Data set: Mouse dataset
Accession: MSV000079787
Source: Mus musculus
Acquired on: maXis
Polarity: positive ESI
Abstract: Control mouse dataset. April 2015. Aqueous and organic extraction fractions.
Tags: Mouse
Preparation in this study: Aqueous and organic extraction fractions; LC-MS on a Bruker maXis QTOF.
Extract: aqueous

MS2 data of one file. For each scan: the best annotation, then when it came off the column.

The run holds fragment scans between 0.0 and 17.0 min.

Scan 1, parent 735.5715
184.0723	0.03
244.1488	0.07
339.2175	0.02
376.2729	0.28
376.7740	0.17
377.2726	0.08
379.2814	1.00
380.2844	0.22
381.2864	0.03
Ion formula C42H80NaO8+; adduct and structure open. Class: Glycerolipids. RT 10.8 min.

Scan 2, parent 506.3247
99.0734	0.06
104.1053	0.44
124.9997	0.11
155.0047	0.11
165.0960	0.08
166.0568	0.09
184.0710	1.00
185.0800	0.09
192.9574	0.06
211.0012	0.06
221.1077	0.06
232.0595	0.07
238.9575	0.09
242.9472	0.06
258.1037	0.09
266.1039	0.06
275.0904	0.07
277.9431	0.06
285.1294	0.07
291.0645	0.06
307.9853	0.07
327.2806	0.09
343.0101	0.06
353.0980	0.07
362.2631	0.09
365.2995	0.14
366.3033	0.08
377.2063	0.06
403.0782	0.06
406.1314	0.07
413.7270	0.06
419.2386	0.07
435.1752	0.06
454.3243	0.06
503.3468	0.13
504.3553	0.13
Best ion formula, uncertain: C25H49NO7P+. Class: Glycerophospholipids. RT 9.1 min.

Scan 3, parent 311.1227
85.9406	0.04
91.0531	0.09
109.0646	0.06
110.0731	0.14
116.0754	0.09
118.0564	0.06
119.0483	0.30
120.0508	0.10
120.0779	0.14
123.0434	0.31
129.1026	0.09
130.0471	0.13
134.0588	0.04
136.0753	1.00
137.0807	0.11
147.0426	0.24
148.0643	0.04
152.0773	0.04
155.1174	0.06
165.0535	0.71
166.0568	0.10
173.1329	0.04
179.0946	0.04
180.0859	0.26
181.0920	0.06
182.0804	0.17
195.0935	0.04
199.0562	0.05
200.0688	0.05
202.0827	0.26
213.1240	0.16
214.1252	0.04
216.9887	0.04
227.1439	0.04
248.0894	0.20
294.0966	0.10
Tentative: Glutamyltyrosine (C14H18N2O6, [M+H]+), C(=O)(O)C(Cc1ccc(O)cc1)N=C(O)CCC(N)C(=O)O, or a close isomer. Compound class: Organic acids and derivatives / Carboxylic acids and derivatives. RT 0.6 min.

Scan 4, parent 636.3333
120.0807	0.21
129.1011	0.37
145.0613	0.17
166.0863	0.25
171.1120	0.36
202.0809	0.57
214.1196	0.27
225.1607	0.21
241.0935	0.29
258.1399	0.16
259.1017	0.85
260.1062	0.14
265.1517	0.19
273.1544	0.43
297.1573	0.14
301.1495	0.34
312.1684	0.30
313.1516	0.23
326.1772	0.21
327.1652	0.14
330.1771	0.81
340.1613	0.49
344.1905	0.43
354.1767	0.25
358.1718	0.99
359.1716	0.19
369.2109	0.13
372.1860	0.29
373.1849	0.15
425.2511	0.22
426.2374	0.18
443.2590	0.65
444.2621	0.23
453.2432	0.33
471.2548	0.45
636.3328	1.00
Ion C29H46N7O9+, likely [M+H]+ of C29H45N7O9; structure open. Class: Polypeptides. RT 3.9 min.

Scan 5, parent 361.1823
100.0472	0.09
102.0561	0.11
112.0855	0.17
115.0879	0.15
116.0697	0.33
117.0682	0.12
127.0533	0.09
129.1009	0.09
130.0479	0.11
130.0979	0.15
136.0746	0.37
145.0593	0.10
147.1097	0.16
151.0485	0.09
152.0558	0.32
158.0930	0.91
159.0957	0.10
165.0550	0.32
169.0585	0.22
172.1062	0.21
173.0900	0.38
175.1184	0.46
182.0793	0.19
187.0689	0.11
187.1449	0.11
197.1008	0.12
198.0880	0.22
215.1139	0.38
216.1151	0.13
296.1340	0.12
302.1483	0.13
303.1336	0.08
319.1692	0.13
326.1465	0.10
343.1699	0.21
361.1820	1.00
Ion C13H25N6O6+, likely [M+H]+ of C13H24N6O6; structure open. RT 0.3 min.

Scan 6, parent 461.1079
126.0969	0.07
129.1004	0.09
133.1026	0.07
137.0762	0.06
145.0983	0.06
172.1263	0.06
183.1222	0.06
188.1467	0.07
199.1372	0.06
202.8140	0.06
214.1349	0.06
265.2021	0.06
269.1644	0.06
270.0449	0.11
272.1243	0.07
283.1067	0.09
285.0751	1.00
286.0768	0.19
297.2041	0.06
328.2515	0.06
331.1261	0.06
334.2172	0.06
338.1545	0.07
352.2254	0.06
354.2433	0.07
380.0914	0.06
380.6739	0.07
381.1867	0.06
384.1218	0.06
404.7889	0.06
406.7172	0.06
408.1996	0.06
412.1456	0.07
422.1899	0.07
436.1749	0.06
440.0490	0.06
Ion formula C22H21O11+; adduct and structure open. RT 5.5 min.

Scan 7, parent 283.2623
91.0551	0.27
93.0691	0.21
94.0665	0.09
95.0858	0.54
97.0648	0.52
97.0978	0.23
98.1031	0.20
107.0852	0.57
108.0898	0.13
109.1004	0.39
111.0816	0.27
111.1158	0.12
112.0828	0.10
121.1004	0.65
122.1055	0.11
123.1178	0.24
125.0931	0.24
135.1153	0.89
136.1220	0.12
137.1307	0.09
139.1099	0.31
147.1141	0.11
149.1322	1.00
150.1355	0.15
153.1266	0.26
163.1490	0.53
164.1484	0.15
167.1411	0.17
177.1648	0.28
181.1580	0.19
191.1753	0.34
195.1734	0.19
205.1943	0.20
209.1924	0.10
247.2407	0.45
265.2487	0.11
Ion C18H35O2+, likely [M+H]+ of C18H34O2; structure open. RT 11.5 min.

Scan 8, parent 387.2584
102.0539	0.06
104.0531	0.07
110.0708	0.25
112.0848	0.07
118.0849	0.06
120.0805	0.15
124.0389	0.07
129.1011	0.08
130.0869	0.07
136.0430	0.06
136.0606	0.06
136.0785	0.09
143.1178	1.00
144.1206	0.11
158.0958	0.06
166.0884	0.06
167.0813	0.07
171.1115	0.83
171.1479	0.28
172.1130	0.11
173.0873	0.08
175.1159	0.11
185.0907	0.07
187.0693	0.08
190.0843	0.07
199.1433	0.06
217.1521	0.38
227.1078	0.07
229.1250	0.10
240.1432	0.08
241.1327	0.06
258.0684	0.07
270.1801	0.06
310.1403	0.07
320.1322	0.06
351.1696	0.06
Ion C18H35N4O5+, likely [M+H]+ of C18H34N4O5; structure open. Class: Polypeptides. RT 2.8 min.
Ranked candidates for C18H34N4O5 [M+H]+: 0.16 CC(N)C(=O)NC(C(=O)NC(C(=O)NC(C(=O)O)C(C)C)C(C)C)C(C)C (in silico); 0.84 not listed

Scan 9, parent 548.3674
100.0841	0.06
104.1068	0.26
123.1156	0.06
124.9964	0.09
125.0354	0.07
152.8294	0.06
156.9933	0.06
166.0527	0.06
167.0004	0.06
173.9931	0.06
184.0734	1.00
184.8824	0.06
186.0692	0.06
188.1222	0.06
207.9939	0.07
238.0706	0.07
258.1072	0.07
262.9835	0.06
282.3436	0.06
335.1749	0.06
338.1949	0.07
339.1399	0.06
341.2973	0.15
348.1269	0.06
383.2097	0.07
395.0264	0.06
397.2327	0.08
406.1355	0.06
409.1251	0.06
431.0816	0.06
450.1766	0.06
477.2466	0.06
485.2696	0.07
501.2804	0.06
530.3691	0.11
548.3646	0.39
Level 3: LPC 20:2 | C28H54NO7P | [M+H]+. RT 9.2 min.

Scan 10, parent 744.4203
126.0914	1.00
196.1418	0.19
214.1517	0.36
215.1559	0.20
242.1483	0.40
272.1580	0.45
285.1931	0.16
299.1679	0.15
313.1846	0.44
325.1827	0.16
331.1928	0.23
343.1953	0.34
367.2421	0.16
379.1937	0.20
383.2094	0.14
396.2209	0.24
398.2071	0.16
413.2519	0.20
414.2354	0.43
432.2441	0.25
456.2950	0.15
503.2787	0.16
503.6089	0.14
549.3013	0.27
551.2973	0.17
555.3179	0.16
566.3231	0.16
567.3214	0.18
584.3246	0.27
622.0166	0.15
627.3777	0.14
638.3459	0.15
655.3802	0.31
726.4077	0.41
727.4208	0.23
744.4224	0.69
Ion C41H55FN7O5+; neutral C41H54FN7O5, RDBE 18; structure open. RT 2.7 min.

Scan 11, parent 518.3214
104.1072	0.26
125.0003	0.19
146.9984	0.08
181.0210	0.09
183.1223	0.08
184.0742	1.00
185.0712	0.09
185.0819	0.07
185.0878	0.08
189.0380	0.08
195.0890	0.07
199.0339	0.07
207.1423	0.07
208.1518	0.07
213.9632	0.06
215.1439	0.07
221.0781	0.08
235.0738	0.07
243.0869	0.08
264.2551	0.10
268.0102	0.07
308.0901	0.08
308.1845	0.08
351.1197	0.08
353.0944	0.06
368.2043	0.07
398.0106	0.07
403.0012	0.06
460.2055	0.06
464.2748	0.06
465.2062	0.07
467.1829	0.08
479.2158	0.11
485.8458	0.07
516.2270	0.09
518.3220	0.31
Level 3: LPC 18:3 | C26H48NO7P | [M+H]+. RT 8.1 min.

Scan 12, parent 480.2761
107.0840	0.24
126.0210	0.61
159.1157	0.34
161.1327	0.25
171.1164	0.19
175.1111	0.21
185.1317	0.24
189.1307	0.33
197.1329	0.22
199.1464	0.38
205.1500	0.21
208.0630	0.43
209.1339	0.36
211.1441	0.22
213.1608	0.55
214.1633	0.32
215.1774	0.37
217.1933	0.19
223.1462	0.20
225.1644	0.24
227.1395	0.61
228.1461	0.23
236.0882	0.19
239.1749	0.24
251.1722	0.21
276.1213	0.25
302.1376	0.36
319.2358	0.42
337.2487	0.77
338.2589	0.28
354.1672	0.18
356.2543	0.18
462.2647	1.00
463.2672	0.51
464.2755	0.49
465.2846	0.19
Ion formula C26H42NO5S+; adduct and structure open. Class: Steroids and steroid derivatives. RT 5.6 min.

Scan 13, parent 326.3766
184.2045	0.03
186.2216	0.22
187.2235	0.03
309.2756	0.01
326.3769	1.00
[M]+ of C22H48N: Didecyl-dimethylammonium, CCCCCCCCCC[N+](C)(C)CCCCCCCCCC, or an isomer much like it. Class: Organonitrogen compounds. RT 10.2 min.
Ranked candidates for C22H48N [M]+: 0.96 Didecyl-dimethylammonium, CCCCCCCCCC[N+](C)(C)CCCCCCCCCC; 0.04 not listed

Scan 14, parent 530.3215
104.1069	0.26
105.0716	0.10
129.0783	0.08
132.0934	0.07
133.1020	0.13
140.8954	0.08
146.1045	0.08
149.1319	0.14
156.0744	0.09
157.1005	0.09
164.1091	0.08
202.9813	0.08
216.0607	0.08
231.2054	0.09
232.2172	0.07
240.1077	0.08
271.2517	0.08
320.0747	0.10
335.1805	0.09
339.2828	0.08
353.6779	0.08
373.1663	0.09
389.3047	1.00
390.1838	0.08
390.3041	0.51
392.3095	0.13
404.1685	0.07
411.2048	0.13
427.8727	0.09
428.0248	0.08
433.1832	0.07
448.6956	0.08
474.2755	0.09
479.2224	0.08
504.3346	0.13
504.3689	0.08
lysophosphatidylethanolamine; LPE 22:4; C27H48NO7P; [M+H]+. RT 9.0 min.

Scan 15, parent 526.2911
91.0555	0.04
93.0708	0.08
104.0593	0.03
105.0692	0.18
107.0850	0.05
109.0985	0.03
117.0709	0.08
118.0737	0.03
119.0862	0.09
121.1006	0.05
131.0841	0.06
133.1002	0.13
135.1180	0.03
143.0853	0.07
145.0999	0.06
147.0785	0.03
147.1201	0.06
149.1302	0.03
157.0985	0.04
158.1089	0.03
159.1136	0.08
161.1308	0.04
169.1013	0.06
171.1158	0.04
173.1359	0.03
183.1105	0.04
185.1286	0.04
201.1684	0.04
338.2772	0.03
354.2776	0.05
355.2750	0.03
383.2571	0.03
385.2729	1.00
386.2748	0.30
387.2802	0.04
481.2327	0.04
Level 3: LPE 22:6 | C27H44NO7P | [M+H]+. RT 8.4 min.

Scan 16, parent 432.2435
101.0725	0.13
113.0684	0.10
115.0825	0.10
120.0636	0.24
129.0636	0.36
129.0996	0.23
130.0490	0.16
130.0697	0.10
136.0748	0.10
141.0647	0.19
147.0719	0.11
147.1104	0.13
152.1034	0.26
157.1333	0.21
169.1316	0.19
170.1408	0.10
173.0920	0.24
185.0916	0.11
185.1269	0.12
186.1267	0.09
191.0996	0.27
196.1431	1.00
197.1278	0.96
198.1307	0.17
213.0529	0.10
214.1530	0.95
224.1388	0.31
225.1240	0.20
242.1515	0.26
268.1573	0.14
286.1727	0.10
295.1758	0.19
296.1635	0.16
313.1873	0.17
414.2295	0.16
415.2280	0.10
Ion C18H34N5O7+, likely [M+H]+ of C18H33N5O7; structure open. RT 0.7 min.
Ranked candidates for C18H33N5O7 [M+H]+: 0.12 CC(C)CC(NC(=O)C(N)CCC(N)=O)C(=O)NC(C)C(=O)NC(C(=O)O)C(C)O (in silico); 0.06 CCC(C)C(NC(=O)C(N)CCC(N)=O)C(=O)NC(C)C(=O)NC(C(=O)O)C(C)O (in silico); 0.82 not listed

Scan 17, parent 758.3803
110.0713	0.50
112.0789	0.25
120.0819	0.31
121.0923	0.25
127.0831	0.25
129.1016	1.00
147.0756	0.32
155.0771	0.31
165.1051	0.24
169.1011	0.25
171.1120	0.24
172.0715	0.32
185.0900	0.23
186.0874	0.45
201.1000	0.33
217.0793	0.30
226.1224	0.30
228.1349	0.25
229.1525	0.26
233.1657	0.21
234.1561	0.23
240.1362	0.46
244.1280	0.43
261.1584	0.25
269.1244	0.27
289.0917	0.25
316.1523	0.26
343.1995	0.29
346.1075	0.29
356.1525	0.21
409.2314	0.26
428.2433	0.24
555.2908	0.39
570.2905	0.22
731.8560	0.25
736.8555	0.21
C41H50F2N7O5+ fits the precursor and fragments; [M+H]+ of C41H49F2N7O5. Structure not assigned. RT 4.9 min.

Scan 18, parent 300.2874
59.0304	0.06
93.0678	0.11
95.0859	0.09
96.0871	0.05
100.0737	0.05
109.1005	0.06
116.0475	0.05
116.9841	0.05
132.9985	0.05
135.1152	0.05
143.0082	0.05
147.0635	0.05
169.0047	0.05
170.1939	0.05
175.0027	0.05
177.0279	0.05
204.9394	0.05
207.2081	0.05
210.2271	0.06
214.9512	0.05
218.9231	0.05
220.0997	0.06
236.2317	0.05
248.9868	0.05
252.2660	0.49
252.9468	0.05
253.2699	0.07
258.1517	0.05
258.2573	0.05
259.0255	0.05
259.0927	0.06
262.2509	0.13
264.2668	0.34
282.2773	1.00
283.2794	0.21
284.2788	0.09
Ion formula C18H38NO2+; adduct and structure open. RT 8.2 min.
